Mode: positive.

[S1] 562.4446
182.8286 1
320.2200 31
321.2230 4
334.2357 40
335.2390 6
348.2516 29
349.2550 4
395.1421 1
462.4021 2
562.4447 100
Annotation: Likely formula C32H61NO5 ([M+Na]+, ion C32H61NNaO5+). Retention time: 1430 s.
Structure candidates for C32H61NO5 [M+Na]+, most likely first: 2-(8-tetradecanoyloxyhexadecanoylamino)acetic acid, CCCCCCCCCCCCCC(=O)OC(CCCCCCCC)CCCCCCC(=O)NCC(=O)O: 0.14 | CC(C)CCCCCCCCCCC(=O)OC(CCCCCCCCCCC(C)C)CC(=O)NCC(=O)O: 0.07 | CCCCCCCCCCCCCC(=O)OC(CCCCCCCCCCCCC)CC(=O)NCC(=O)O (in silico): 0.06 | something else: 0.73
Fragment ions: 320.2200 C17H31NNaO3+ | 334.2357 C18H33NNaO3+ | 348.2516 C19H35NNaO3+ | 562.4447 C32H61NNaO5+ (precursor)

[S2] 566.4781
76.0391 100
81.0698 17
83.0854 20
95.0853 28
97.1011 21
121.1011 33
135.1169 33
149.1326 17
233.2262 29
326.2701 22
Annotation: Ion formula C34H64NO5+; adduct and structure open. Retention time: 1430 s.
Fragment ions: 76.0391 C2H6NO2+ | 81.0698 C6H9+ | 83.0854 C6H11+ | 95.0853 C7H11+ | 97.1011 C7H13+ | 121.1011 C9H13+ | 135.1169 C10H15+ | 149.1326 C11H17+ | 233.2262 C17H29+

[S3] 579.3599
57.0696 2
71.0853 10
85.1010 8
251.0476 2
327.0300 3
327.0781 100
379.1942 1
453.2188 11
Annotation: Likely formula C36H51O4P ([M+H]+, ion C36H52O4P+). Retention time: 1433 s.
Structure candidates for C36H51O4P [M+H]+, most likely first: bis(4-nonylphenyl) phenyl phosphate, CCCCCCCCCc1ccc(OP(=O)(Oc2ccccc2)Oc2ccc(CCCCCCCCC)cc2)cc1: 0.05 | bis(2-nonylphenyl) phenyl phosphate, CCCCCCCCCc1ccccc1OP(=O)(Oc1ccccc1)Oc1ccccc1CCCCCCCCC: 0.05 | something else: 0.90
Fragment ions: 71.0853 C5H11+ | 85.1010 C6H13+ | 327.0781 C18H16O4P+ | 453.2188 C27H34O4P+ (C9H18 lost)

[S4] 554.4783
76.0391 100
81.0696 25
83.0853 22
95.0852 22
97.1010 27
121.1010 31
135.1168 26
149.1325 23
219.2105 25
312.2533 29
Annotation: Ion formula C33H64NO5+; adduct and structure open. Likely class: Carboxylic acids and derivatives. Retention time: 1437 s.
Fragment ions: 76.0391 C2H6NO2+ | 81.0696 C6H9+ | 83.0853 C6H11+ | 95.0852 C7H11+ | 97.1010 C7H13+ | 121.1010 C9H13+ | 135.1168 C10H15+ | 149.1325 C11H17+ | 219.2105 C16H27+ | 312.2533 C18H34NO3+

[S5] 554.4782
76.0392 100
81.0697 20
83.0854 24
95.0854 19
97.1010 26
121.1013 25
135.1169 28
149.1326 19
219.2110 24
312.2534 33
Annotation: Ion formula C33H64NO5+; adduct and structure open. Retention time: 1438 s.
Fragment ions: 76.0392 C2H6NO2+ | 81.0697 C6H9+ | 83.0854 C6H11+ | 95.0854 C7H11+ | 97.1010 C7H13+ | 121.1013 C9H13+ | 135.1169 C10H15+ | 149.1326 C11H17+ | 219.2110 C16H27+ | 312.2534 C18H34NO3+

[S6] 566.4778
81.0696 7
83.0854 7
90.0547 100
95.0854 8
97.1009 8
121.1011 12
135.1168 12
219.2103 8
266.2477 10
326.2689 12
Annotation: Ion formula C34H64NO5+; adduct and structure open. Retention time: 1444 s.
Fragment ions: 81.0696 C6H9+ | 83.0854 C6H11+ | 90.0547 C3H8NO2+ | 95.0854 C7H11+ | 97.1009 C7H13+ | 121.1011 C9H13+ | 135.1168 C10H15+ | 219.2103 C16H27+ | 266.2477 C17H32NO+ | 326.2689 C19H36NO3+

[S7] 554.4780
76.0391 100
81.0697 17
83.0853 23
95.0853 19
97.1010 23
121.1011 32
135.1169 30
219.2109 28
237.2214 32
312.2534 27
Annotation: Ion formula C33H64NO5+; adduct and structure open. Likely class: Carboxylic acids and derivatives. Retention time: 1446 s.
Fragment ions: 76.0391 C2H6NO2+ | 81.0697 C6H9+ | 83.0853 C6H11+ | 95.0853 C7H11+ | 97.1010 C7H13+ | 121.1011 C9H13+ | 135.1169 C10H15+ | 219.2109 C16H27+ | 237.2214 C16H29O+ | 312.2534 C18H34NO3+

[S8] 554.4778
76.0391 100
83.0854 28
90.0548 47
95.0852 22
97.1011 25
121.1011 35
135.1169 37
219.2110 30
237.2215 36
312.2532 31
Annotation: Ion formula C33H64NO5+; adduct and structure open. Retention time: 1447 s.
Fragment ions: 76.0391 C2H6NO2+ | 83.0854 C6H11+ | 90.0548 C3H8NO2+ | 95.0852 C7H11+ | 97.1011 C7H13+ | 121.1011 C9H13+ | 135.1169 C10H15+ | 219.2110 C16H27+ | 237.2215 C16H29O+ | 312.2532 C18H34NO3+

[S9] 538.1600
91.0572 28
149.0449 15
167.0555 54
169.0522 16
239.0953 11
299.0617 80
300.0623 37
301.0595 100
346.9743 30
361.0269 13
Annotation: Unknown. Retention time: 1448 s.

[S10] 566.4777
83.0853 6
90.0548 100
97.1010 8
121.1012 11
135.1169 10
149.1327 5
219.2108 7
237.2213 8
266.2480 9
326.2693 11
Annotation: Ion formula C34H64NO5+; adduct and structure open. Retention time: 1452 s.
Fragment ions: 83.0853 C6H11+ | 90.0548 C3H8NO2+ | 97.1010 C7H13+ | 121.1012 C9H13+ | 135.1169 C10H15+ | 149.1327 C11H17+ | 219.2108 C16H27+ | 237.2213 C16H29O+ | 266.2480 C17H32NO+ | 326.2693 C19H36NO3+

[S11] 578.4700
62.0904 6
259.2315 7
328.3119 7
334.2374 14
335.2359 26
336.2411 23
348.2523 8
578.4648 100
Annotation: Unknown. Retention time: 1453 s.

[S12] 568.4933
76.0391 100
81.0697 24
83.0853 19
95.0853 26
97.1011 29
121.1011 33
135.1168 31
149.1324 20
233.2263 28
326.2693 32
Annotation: Ion formula C34H66NO5+; adduct and structure open. Retention time: 1469 s.
Fragment ions: 76.0391 C2H6NO2+ | 81.0697 C6H9+ | 83.0853 C6H11+ | 95.0853 C7H11+ | 97.1011 C7H13+ | 121.1011 C9H13+ | 135.1168 C10H15+ | 149.1324 C11H17+ | 233.2263 C17H29+ | 326.2693 C19H36NO3+

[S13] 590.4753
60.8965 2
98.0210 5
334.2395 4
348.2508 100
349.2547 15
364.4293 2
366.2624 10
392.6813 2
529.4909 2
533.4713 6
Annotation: Likely formula C34H65NO5 ([M+Na]+, ion C34H65NNaO5+). Likely class: Carboxylic acids and derivatives. This ion alone may not settle the call. Retention time: 1470 s.
Fragment ions: 98.0210 C2H5NNaO2+ | 348.2508 C19H35NNaO3+ | 366.2624 C21H36NO4+

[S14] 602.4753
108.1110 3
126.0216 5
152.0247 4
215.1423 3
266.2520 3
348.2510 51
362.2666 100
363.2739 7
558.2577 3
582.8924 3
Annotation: Likely formula C35H65NO5 ([M+Na]+, ion C35H65NNaO5+). Retention time: 1474 s.
Structure candidates for C35H65NO5 [M+Na]+, most likely first: COC(=O)CNC(=O)CC(CCCCCCCCCCCC(C)C)OC(=O)CCC=CCCCCCCCC(C)C: 0.13 | 2-[9-[(Z)-pentadec-9-enoyl]oxyoctadecanoylamino]acetic acid, CCCCCC=CCCCCCCCC(=O)OC(CCCCCCCCC)CCCCCCCC(=O)NCC(=O)O: 0.12 | CC(C)CCCCCCCC=CCCC(=O)OC(CCCCCCCCCCCCC(C)C)CC(=O)NCC(=O)O (in silico): 0.07 | something else: 0.68
Fragment ions: 348.2510 C19H35NNaO3+ | 362.2666 C20H37NNaO3+

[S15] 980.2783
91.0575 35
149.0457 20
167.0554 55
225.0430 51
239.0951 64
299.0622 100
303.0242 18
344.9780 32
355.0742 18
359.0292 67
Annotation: No confident match or formula. Retention time: 1477 s.

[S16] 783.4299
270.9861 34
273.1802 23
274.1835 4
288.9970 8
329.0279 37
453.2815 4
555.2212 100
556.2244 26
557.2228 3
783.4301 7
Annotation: No confident match or formula. Retention time: 1482 s.

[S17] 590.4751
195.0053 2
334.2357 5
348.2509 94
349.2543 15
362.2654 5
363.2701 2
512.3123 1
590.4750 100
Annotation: Likely formula C34H65NO5 ([M+Na]+, ion C34H65NNaO5+). Retention time: 1485 s.
Structure candidates for C34H65NO5 [M+Na]+, most likely first: CC(C)CCCCCCCCCCCC(=O)OC(CCCCCCCCCCCC(C)C)CC(=O)NCC(=O)O: 0.30 | NAGly 15:0/17:0, CCCCCCCCCCCCCCC(=O)OC(CCCCCCCC)CCCCCCCC(=O)NCC(=O)O: 0.19 | CCCCCCCCCCCCCCC(CC(=O)NCC(=O)O)OC(=O)CCCCCCCCCCCC(C)C: 0.06 | something else: 0.45
Fragment ions: 334.2357 C18H33NNaO3+ | 348.2509 C19H35NNaO3+ | 362.2654 C20H37NNaO3+ | 590.4750 C34H65NNaO5+ (precursor)

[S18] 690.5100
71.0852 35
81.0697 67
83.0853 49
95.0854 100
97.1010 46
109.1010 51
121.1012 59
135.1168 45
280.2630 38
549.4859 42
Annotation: Ion formula C37H73NO8P+; adduct and structure open. Retention time: 1488 s.
Fragment ions: 71.0852 C5H11+ | 81.0697 C6H9+ | 83.0853 C6H11+ | 95.0854 C7H11+ | 97.1010 C7H13+ | 109.1010 C8H13+ | 121.1012 C9H13+ | 135.1168 C10H15+ | 280.2630 C18H34NO+ | 549.4859 C35H65O4+ (C2H8NO4P lost)

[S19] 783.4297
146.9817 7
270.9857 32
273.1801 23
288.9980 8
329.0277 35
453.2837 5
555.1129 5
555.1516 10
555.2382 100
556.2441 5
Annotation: Unknown. Retention time: 1490 s.

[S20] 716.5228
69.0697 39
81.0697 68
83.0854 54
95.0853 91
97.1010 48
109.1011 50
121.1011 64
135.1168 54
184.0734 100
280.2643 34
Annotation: Ion formula C39H75NO8P+; adduct and structure open. Retention time: 1492 s.
Fragment ions: 69.0697 C5H9+ | 81.0697 C6H9+ | 83.0854 C6H11+ | 95.0853 C7H11+ | 97.1010 C7H13+ | 109.1011 C8H13+ | 121.1011 C9H13+ | 135.1168 C10H15+ | 184.0734 C5H15NO4P+

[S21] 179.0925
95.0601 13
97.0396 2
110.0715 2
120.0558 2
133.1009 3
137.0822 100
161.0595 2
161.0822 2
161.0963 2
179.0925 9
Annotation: Ion formula C8H11N4O+; adduct and structure open. Retention time: 1505 s.
Fragment ions: 95.0601 C5H7N2+ (C3H4N2O lost) | 137.0822 C6H9N4+ (C2H2O lost) | 179.0925 C8H11N4O+ (precursor)

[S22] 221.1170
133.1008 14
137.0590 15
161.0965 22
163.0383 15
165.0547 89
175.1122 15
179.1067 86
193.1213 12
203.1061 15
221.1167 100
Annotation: Ion formula C13H17O3+; adduct and structure open. Retention time: 1507 s.
Fragment ions: 133.1008 C10H13+ (C3H4O3 lost) | 137.0590 C8H9O2+ (C5H8O lost) | 161.0965 C11H13O+ (C2H4O2 lost) | 163.0383 C9H7O3+ (C4H10 lost) | 165.0547 C9H9O3+ (C4H8 lost) | 175.1122 C12H15O+ (CH2O2 lost) | 179.1067 C11H15O2+ (C2H2O lost) | 193.1213 C12H17O2+ (CO lost) | 203.1061 C13H15O2+ (H2O lost) | 221.1167 C13H17O3+ (precursor)

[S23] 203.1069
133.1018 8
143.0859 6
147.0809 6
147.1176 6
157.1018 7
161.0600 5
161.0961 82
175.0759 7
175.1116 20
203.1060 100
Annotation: Ion formula C13H15O2+; adduct and structure open. Retention time: 1513 s.
Fragment ions: 133.1018 C10H13+ (C3H2O2 lost) | 143.0859 C11H11+ (C2H4O2 lost) | 147.0809 C10H11O+ (C3H4O lost) | 147.1176 C11H15+ (C2O2 lost) | 157.1018 C12H13+ (CH2O2 lost) | 161.0600 C10H9O2+ (C3H6 lost) | 161.0961 C11H13O+ (C2H2O lost) | 175.0759 C11H11O2+ (C2H4 lost) | 175.1116 C12H15O+ (CO lost) | 203.1060 C13H15O2+ (precursor)

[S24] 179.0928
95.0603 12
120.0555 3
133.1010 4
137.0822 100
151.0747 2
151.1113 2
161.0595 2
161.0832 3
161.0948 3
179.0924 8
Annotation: Ion formula C8H11N4O+; adduct and structure open. Retention time: 1516 s.
Fragment ions: 95.0603 C5H7N2+ (C3H4N2O lost) | 137.0822 C6H9N4+ (C2H2O lost) | 179.0924 C8H11N4O+ (precursor)

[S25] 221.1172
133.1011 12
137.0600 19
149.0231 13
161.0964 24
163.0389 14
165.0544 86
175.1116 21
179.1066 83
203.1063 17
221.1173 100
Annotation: Ion formula C13H17O3+; adduct and structure open. Retention time: 1516 s.
Fragment ions: 133.1011 C10H13+ (C3H4O3 lost) | 137.0600 C8H9O2+ (C5H8O lost) | 149.0231 C8H5O3+ (C5H12 lost) | 161.0964 C11H13O+ (C2H4O2 lost) | 163.0389 C9H7O3+ (C4H10 lost) | 165.0544 C9H9O3+ (C4H8 lost) | 175.1116 C12H15O+ (CH2O2 lost) | 179.1066 C11H15O2+ (C2H2O lost) | 203.1063 C13H15O2+ (H2O lost) | 221.1173 C13H17O3+ (precursor)

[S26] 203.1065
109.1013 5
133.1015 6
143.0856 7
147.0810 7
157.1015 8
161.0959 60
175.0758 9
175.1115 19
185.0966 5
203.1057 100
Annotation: Ion formula C13H15O2+; adduct and structure open. Retention time: 1524 s.
Fragment ions: 133.1015 C10H13+ (C3H2O2 lost) | 143.0856 C11H11+ (C2H4O2 lost) | 147.0810 C10H11O+ (C3H4O lost) | 157.1015 C12H13+ (CH2O2 lost) | 161.0959 C11H13O+ (C2H2O lost) | 175.0758 C11H11O2+ (C2H4 lost) | 175.1115 C12H15O+ (CO lost) | 185.0966 C13H13O+ (H2O lost) | 203.1057 C13H15O2+ (precursor)

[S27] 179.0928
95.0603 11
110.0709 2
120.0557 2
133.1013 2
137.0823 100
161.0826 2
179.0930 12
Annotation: Ion formula C8H11N4O+; adduct and structure open. Retention time: 1525 s.
Fragment ions: 95.0603 C5H7N2+ (C3H4N2O lost) | 137.0823 C6H9N4+ (C2H2O lost) | 179.0930 C8H11N4O+ (precursor)

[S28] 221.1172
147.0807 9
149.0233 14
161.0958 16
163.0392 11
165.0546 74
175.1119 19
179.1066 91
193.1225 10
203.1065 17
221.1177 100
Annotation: Ion formula C13H17O3+; adduct and structure open. Retention time: 1525 s.
Fragment ions: 147.0807 C10H11O+ (C3H6O2 lost) | 149.0233 C8H5O3+ (C5H12 lost) | 161.0958 C11H13O+ (C2H4O2 lost) | 163.0392 C9H7O3+ (C4H10 lost) | 165.0546 C9H9O3+ (C4H8 lost) | 175.1119 C12H15O+ (CH2O2 lost) | 179.1066 C11H15O2+ (C2H2O lost) | 193.1225 C12H17O2+ (CO lost) | 203.1065 C13H15O2+ (H2O lost) | 221.1177 C13H17O3+ (precursor)

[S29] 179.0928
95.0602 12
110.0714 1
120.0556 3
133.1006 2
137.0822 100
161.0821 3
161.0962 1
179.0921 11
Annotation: Ion formula C8H11N4O+; adduct and structure open. Retention time: 1526 s.
Fragment ions: 95.0602 C5H7N2+ (C3H4N2O lost) | 137.0822 C6H9N4+ (C2H2O lost) | 179.0921 C8H11N4O+ (precursor)

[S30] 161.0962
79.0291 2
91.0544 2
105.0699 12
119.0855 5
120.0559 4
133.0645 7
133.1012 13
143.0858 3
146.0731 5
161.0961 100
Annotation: Ion formula C11H13O+; adduct and structure open. Retention time: 1528 s.
Fragment ions: 91.0544 C7H7+ (C4H6O lost) | 105.0699 C8H9+ (C3H4O lost) | 119.0855 C9H11+ (C2H2O lost) | 120.0559 C8H8O+• | 133.0645 C9H9O+ (C2H4 lost) | 133.1012 C10H13+ (CO lost) | 143.0858 C11H11+ (H2O lost) | 146.0731 C10H10O+• | 161.0961 C11H13O+ (precursor)

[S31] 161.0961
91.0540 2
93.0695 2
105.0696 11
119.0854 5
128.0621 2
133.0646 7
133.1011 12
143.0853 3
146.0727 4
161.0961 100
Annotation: Ion formula C11H13O+; adduct and structure open. Retention time: 1537 s.
Fragment ions: 91.0540 C7H7+ (C4H6O lost) | 93.0695 C7H9+ (C4H4O lost) | 105.0696 C8H9+ (C3H4O lost) | 119.0854 C9H11+ (C2H2O lost) | 128.0621 C10H8+• | 133.0646 C9H9O+ (C2H4 lost) | 133.1011 C10H13+ (CO lost) | 143.0853 C11H11+ (H2O lost) | 146.0727 C10H10O+• | 161.0961 C11H13O+ (precursor)

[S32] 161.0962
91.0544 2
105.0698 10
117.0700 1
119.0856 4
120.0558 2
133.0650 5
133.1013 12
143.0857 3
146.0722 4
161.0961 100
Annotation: Ion formula C11H13O+; adduct and structure open. Retention time: 1538 s.
Fragment ions: 91.0544 C7H7+ (C4H6O lost) | 105.0698 C8H9+ (C3H4O lost) | 117.0700 C9H9+ (C2H4O lost) | 119.0856 C9H11+ (C2H2O lost) | 120.0558 C8H8O+• | 133.0650 C9H9O+ (C2H4 lost) | 133.1013 C10H13+ (CO lost) | 143.0857 C11H11+ (H2O lost) | 146.0722 C10H10O+• | 161.0961 C11H13O+ (precursor)

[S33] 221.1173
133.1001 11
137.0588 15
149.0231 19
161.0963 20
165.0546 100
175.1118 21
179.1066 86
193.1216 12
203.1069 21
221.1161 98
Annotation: Ion formula C13H17O3+; adduct and structure open. Retention time: 1545 s.
Fragment ions: 133.1001 C10H13+ (C3H4O3 lost) | 137.0588 C8H9O2+ (C5H8O lost) | 149.0231 C8H5O3+ (C5H12 lost) | 161.0963 C11H13O+ (C2H4O2 lost) | 165.0546 C9H9O3+ (C4H8 lost) | 175.1118 C12H15O+ (CH2O2 lost) | 179.1066 C11H15O2+ (C2H2O lost) | 193.1216 C12H17O2+ (CO lost) | 203.1069 C13H15O2+ (H2O lost) | 221.1161 C13H17O3+ (precursor)

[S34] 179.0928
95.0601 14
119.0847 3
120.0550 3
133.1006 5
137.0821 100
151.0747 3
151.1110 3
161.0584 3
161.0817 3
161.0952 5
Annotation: Ion formula C8H11N4O+; adduct and structure open. Retention time: 1545 s.
Fragment ions: 95.0601 C5H7N2+ (C3H4N2O lost) | 137.0821 C6H9N4+ (C2H2O lost)

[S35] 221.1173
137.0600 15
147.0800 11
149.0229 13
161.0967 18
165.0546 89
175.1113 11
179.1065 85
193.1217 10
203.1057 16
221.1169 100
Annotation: Ion formula C13H17O3+; adduct and structure open. Retention time: 1546 s.
Fragment ions: 137.0600 C8H9O2+ (C5H8O lost) | 147.0800 C10H11O+ (C3H6O2 lost) | 149.0229 C8H5O3+ (C5H12 lost) | 161.0967 C11H13O+ (C2H4O2 lost) | 165.0546 C9H9O3+ (C4H8 lost) | 175.1113 C12H15O+ (CH2O2 lost) | 179.1065 C11H15O2+ (C2H2O lost) | 193.1217 C12H17O2+ (CO lost) | 203.1057 C13H15O2+ (H2O lost) | 221.1169 C13H17O3+ (precursor)

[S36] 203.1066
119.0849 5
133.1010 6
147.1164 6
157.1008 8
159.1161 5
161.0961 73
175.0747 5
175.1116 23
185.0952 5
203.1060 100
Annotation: Ion formula C13H15O2+; adduct and structure open. Retention time: 1548 s.
Fragment ions: 119.0849 C9H11+ (C4H4O2 lost) | 133.1010 C10H13+ (C3H2O2 lost) | 147.1164 C11H15+ (C2O2 lost) | 157.1008 C12H13+ (CH2O2 lost) | 159.1161 C12H15+ (CO2 lost) | 161.0961 C11H13O+ (C2H2O lost) | 175.0747 C11H11O2+ (C2H4 lost) | 175.1116 C12H15O+ (CO lost) | 185.0952 C13H13O+ (H2O lost) | 203.1060 C13H15O2+ (precursor)

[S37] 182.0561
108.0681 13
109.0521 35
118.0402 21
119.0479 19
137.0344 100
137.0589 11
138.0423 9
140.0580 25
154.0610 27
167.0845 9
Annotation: Likely formula C7H7N3O3 ([M+H]+, ion C7H8N3O3+). Retention time: 1552 s.
Structure candidates for C7H7N3O3 [M+H]+, most likely first: N-(4-nitroanilino)formamide, O=CNNc1ccc([N+](=O)[O-])cc1: 0.07 | N-(2-nitroanilino)formamide, O=CNNc1ccccc1[N+](=O)[O-]: 0.05 | something else: 0.88
Fragment ions: 108.0681 C6H8N2+• | 109.0521 C6H7NO+• | 118.0402 C6H4N3+ (CH2O2 + H2O lost) | 119.0479 C6H5N3+• | 137.0344 C6H5N2O2+ (CH3NO lost) | 137.0589 C6H7N3O+• | 140.0580 C6H8N2O2+• | 154.0610 C6H8N3O2+ (CO lost)

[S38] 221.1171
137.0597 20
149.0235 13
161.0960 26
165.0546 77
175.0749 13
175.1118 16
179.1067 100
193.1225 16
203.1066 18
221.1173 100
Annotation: Ion formula C13H17O3+; adduct and structure open. Retention time: 1554 s.
Fragment ions: 137.0597 C8H9O2+ (C5H8O lost) | 149.0235 C8H5O3+ (C5H12 lost) | 161.0960 C11H13O+ (C2H4O2 lost) | 165.0546 C9H9O3+ (C4H8 lost) | 175.0749 C11H11O2+ (C2H6O lost) | 175.1118 C12H15O+ (CH2O2 lost) | 179.1067 C11H15O2+ (C2H2O lost) | 193.1225 C12H17O2+ (CO lost) | 203.1066 C13H15O2+ (H2O lost) | 221.1173 C13H17O3+ (precursor)

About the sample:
Source given for the study: environmental samples
MS platform: Q Exactive
Preparation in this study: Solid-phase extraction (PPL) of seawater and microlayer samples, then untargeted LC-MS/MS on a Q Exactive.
Setting: seaspray mesocosm
Extract: solid-phase extraction (PPL)
Material: total organic matter
Dataset: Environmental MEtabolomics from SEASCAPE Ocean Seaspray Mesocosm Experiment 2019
